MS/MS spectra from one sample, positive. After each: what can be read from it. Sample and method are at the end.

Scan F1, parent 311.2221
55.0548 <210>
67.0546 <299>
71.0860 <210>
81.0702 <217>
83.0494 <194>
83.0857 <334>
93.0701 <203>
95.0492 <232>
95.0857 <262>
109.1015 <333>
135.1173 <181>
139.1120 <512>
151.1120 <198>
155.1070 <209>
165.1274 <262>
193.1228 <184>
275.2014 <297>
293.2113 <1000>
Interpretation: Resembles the [M+H]+ spectrum of FA 18:3;O (m/z 295.2268); the precursor differs by +O. That gives C18H30O4 ([M+H]+). The scaffold is a hypothesis. Retention 501 s.
Peaks:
- m/z 55.0548 C4H7+
- m/z 67.0546 C5H7+
- m/z 71.0860 C5H11+
- m/z 81.0702 C6H9+
- m/z 83.0494 C5H7O+
- m/z 83.0857 C6H11+
- m/z 93.0701 C7H9+
- m/z 95.0492 C6H7O+
- m/z 95.0857 C7H11+
- m/z 109.1015 C8H13+
- m/z 135.1173 C10H15+
- m/z 139.1120 C9H15O+
- m/z 151.1120 C10H15O+
- m/z 165.1274 C11H17O+
- m/z 275.2014 C18H27O2+ (2 H2O lost)
- m/z 293.2113 C18H29O3+ (H2O lost)

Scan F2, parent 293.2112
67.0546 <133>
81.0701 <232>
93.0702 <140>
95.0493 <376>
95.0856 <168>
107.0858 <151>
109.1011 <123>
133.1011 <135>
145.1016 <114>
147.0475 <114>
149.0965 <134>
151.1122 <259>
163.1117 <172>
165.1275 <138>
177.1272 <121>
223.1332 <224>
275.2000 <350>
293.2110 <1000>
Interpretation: The ion is C18H29O3+. Class: Fatty Acyls. (p = 1.00). Retention 503 s.
Peaks:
- m/z 67.0546 C5H7+
- m/z 81.0701 C6H9+
- m/z 93.0702 C7H9+
- m/z 95.0493 C6H7O+
- m/z 95.0856 C7H11+
- m/z 107.0858 C8H11+
- m/z 109.1011 C8H13+
- m/z 133.1011 C10H13+
- m/z 145.1016 C11H13+
- m/z 149.0965 C10H13O+
- m/z 151.1122 C10H15O+
- m/z 163.1117 C11H15O+
- m/z 165.1275 C11H17O+
- m/z 177.1272 C12H17O+
- m/z 223.1332 C13H19O3+ (C5H10 lost)
- m/z 275.2000 C18H27O2+ (H2O lost)
- m/z 293.2110 C18H29O3+ precursor

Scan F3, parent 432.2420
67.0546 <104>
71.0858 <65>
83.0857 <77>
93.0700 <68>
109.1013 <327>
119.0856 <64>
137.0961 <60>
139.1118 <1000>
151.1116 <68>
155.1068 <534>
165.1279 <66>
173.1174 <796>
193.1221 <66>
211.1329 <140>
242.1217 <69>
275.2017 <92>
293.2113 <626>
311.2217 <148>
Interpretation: Tentative composition C21H38NO6S+. Another ion of the same compound would help confirm this. (p = 0.82). Retention 504 s.
Peaks:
- m/z 67.0546 C5H7+
- m/z 71.0858 C5H11+
- m/z 83.0857 C6H11+
- m/z 93.0700 C7H9+
- m/z 109.1013 C8H13+
- m/z 119.0856 C9H11+
- m/z 137.0961 C9H13O+
- m/z 139.1118 C9H15O+
- m/z 151.1116 C10H15O+
- m/z 155.1068 C9H15O2+
- m/z 165.1279 C11H17O+
- m/z 173.1174 C9H17O3+
- m/z 193.1221 C12H17O2+
- m/z 211.1329 C12H19O3+
- m/z 242.1217 C12H20NO2S+
- m/z 275.2017 C18H27O2+
- m/z 293.2113 C18H29O3+
- m/z 311.2217 C18H31O4+

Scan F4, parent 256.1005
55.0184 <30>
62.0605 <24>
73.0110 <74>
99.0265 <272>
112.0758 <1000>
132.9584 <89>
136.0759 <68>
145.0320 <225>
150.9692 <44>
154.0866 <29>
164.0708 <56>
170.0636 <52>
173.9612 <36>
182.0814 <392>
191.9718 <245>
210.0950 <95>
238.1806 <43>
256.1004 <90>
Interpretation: Best formula C12H17NO3S as [M+H]+; not identified further. Retention 505 s.
Peaks:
- m/z 73.0110 C3H5S+
- m/z 99.0265 C5H7S+
- m/z 112.0758 C6H10NO+
- m/z 136.0759 C8H10NO+
- m/z 145.0320 C6H9O2S+
- m/z 164.0708 C9H10NO2+ (C3H8OS lost)
- m/z 170.0636 C8H12NOS+ (C4H6O2 lost)
- m/z 182.0814 C9H12NO3+ (C3H6S lost)
- m/z 210.0950 C11H16NOS+ (CH2O2 lost)
- m/z 256.1004 C12H18NO3S+ precursor

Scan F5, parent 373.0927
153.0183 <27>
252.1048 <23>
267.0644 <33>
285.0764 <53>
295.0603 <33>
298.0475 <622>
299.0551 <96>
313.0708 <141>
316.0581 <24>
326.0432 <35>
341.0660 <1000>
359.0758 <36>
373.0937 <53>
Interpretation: Ion C19H17O8+, likely [M+H]+ of C19H16O8; structure open. (p = 0.82). Retention 511 s.
Peaks:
- m/z 285.0764 C16H13O5+ (C3H4O3 lost)
- m/z 298.0475 C16H10O6+•
- m/z 299.0551 C16H11O6+ (C3H6O2 lost)
- m/z 313.0708 C17H13O6+ (C2H4O2 lost)
- m/z 341.0660 C18H13O7+ (CH4O lost)
- m/z 373.0937 C19H17O8+ precursor

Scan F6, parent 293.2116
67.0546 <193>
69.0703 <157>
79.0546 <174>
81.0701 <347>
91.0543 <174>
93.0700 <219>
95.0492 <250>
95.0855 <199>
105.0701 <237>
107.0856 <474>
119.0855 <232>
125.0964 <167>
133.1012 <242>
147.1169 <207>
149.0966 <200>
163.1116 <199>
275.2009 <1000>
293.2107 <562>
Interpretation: The ion is C18H29O3+. Class: Fatty Acyls. (p = 1.00). Retention 516 s.
Peaks:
- m/z 67.0546 C5H7+
- m/z 69.0703 C5H9+
- m/z 79.0546 C6H7+
- m/z 81.0701 C6H9+
- m/z 91.0543 C7H7+
- m/z 93.0700 C7H9+
- m/z 95.0492 C6H7O+
- m/z 95.0855 C7H11+
- m/z 105.0701 C8H9+
- m/z 107.0856 C8H11+
- m/z 119.0855 C9H11+
- m/z 125.0964 C8H13O+
- m/z 133.1012 C10H13+
- m/z 147.1169 C11H15+
- m/z 149.0966 C10H13O+
- m/z 163.1116 C11H15O+
- m/z 275.2009 C18H27O2+ (H2O lost)
- m/z 293.2107 C18H29O3+ precursor

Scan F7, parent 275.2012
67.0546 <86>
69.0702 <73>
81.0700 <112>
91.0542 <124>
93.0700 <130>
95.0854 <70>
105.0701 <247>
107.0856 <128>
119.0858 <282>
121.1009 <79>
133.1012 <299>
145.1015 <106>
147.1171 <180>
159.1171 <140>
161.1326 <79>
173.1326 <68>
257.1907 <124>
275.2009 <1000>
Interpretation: The ion is C18H27O2+. Possibly formed in the source. (p = 1.00). Retention 516 s.
Peaks:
- m/z 67.0546 C5H7+
- m/z 69.0702 C5H9+
- m/z 81.0700 C6H9+
- m/z 91.0542 C7H7+
- m/z 93.0700 C7H9+
- m/z 95.0854 C7H11+
- m/z 105.0701 C8H9+
- m/z 107.0856 C8H11+
- m/z 119.0858 C9H11+
- m/z 121.1009 C9H13+
- m/z 133.1012 C10H13+
- m/z 145.1015 C11H13+
- m/z 147.1171 C11H15+
- m/z 159.1171 C12H15+
- m/z 161.1326 C12H17+
- m/z 173.1326 C13H17+
- m/z 257.1907 C18H25O+ (H2O lost)
- m/z 275.2009 C18H27O2+ precursor

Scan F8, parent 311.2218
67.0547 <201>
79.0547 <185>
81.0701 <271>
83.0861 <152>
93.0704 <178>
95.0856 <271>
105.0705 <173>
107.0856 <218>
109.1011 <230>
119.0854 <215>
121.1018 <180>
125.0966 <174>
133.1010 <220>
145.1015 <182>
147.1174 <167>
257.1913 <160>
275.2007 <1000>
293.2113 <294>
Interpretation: The ion is C18H31O4+. Class: Fatty Acyls. (p = 1.00). Retention 517 s.
Peaks:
- m/z 67.0547 C5H7+
- m/z 79.0547 C6H7+
- m/z 81.0701 C6H9+
- m/z 83.0861 C6H11+
- m/z 93.0704 C7H9+
- m/z 95.0856 C7H11+
- m/z 105.0705 C8H9+
- m/z 107.0856 C8H11+
- m/z 109.1011 C8H13+
- m/z 119.0854 C9H11+
- m/z 121.1018 C9H13+
- m/z 125.0966 C8H13O+
- m/z 133.1010 C10H13+
- m/z 145.1015 C11H13+
- m/z 147.1174 C11H15+
- m/z 257.1913 C18H25O+ (3 H2O lost)
- m/z 275.2007 C18H27O2+ (2 H2O lost)
- m/z 293.2113 C18H29O3+ (H2O lost)

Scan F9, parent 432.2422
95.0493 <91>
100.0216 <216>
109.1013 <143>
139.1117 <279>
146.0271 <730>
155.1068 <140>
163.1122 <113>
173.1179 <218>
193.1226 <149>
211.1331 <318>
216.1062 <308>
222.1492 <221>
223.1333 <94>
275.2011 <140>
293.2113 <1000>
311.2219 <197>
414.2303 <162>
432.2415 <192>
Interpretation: Tentative composition C21H38NO6S+. (p = 0.54). Retention 520 s.
Peaks:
- m/z 95.0493 C6H7O+
- m/z 100.0216 C4H6NS+
- m/z 109.1013 C8H13+
- m/z 139.1117 C9H15O+
- m/z 146.0271 C5H8NO2S+
- m/z 155.1068 C9H15O2+
- m/z 163.1122 C11H15O+
- m/z 173.1179 C9H17O3+
- m/z 193.1226 C12H17O2+
- m/z 211.1331 C12H19O3+
- m/z 216.1062 C10H18NO2S+
- m/z 222.1492 C13H20NO2+
- m/z 223.1333 C13H19O3+
- m/z 275.2011 C18H27O2+
- m/z 293.2113 C18H29O3+
- m/z 311.2219 C18H31O4+
- m/z 414.2303 C21H36NO5S+ (H2O lost)
- m/z 432.2415 C21H38NO6S+ precursor

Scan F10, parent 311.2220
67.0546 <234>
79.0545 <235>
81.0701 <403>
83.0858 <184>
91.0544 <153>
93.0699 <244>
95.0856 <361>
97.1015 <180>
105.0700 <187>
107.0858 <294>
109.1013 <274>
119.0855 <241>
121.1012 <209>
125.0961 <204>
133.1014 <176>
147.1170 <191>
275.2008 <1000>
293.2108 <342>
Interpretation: The ion is C18H31O4+. (p = 1.00). Retention 522 s.
Peaks:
- m/z 67.0546 C5H7+
- m/z 79.0545 C6H7+
- m/z 81.0701 C6H9+
- m/z 83.0858 C6H11+
- m/z 91.0544 C7H7+
- m/z 93.0699 C7H9+
- m/z 95.0856 C7H11+
- m/z 97.1015 C7H13+
- m/z 105.0700 C8H9+
- m/z 107.0858 C8H11+
- m/z 109.1013 C8H13+
- m/z 119.0855 C9H11+
- m/z 121.1012 C9H13+
- m/z 125.0961 C8H13O+
- m/z 133.1014 C10H13+
- m/z 147.1170 C11H15+
- m/z 275.2008 C18H27O2+ (2 H2O lost)
- m/z 293.2108 C18H29O3+ (H2O lost)

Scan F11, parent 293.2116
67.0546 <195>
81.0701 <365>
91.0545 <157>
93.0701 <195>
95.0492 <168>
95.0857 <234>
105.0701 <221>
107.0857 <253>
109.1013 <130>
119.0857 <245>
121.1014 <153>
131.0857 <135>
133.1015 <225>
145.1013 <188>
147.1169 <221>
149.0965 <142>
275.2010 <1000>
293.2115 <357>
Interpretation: The ion is C18H29O3+. (p = 1.00). Retention 526 s.
Peaks:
- m/z 67.0546 C5H7+
- m/z 81.0701 C6H9+
- m/z 91.0545 C7H7+
- m/z 93.0701 C7H9+
- m/z 95.0492 C6H7O+
- m/z 95.0857 C7H11+
- m/z 105.0701 C8H9+
- m/z 107.0857 C8H11+
- m/z 109.1013 C8H13+
- m/z 119.0857 C9H11+
- m/z 121.1014 C9H13+
- m/z 131.0857 C10H11+
- m/z 133.1015 C10H13+
- m/z 145.1013 C11H13+
- m/z 147.1169 C11H15+
- m/z 149.0965 C10H13O+
- m/z 275.2010 C18H27O2+ (H2O lost)
- m/z 293.2115 C18H29O3+ precursor

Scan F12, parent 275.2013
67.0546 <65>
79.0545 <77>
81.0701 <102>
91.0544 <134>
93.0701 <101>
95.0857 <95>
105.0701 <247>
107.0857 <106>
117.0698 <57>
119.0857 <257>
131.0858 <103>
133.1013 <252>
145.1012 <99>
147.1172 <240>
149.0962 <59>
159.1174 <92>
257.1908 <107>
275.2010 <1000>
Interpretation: The ion is C18H27O2+. (p = 1.00). Retention 527 s.
Peaks:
- m/z 67.0546 C5H7+
- m/z 79.0545 C6H7+
- m/z 81.0701 C6H9+
- m/z 91.0544 C7H7+
- m/z 93.0701 C7H9+
- m/z 95.0857 C7H11+
- m/z 105.0701 C8H9+
- m/z 107.0857 C8H11+
- m/z 117.0698 C9H9+
- m/z 119.0857 C9H11+
- m/z 131.0858 C10H11+
- m/z 133.1013 C10H13+
- m/z 145.1012 C11H13+
- m/z 147.1172 C11H15+
- m/z 149.0962 C10H13O+
- m/z 159.1174 C12H15+
- m/z 257.1908 C18H25O+ (H2O lost)
- m/z 275.2010 C18H27O2+ precursor

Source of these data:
Organism or sample type: Bacteroides thetaiotaomicron
MS platform: Q Exactive
Study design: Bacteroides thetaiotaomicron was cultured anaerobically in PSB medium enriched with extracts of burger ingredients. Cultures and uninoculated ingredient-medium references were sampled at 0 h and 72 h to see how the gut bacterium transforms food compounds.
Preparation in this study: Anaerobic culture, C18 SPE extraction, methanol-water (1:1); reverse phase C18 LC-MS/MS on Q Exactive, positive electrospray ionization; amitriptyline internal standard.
Sample metadata: strain: VPI-5482; medium: PSB; treatment: Onions extract; time: 72 h; extract: C18 SPE, methanol-water (1:1); method: C18 reverse phase, positive mode, Q Exactive
Data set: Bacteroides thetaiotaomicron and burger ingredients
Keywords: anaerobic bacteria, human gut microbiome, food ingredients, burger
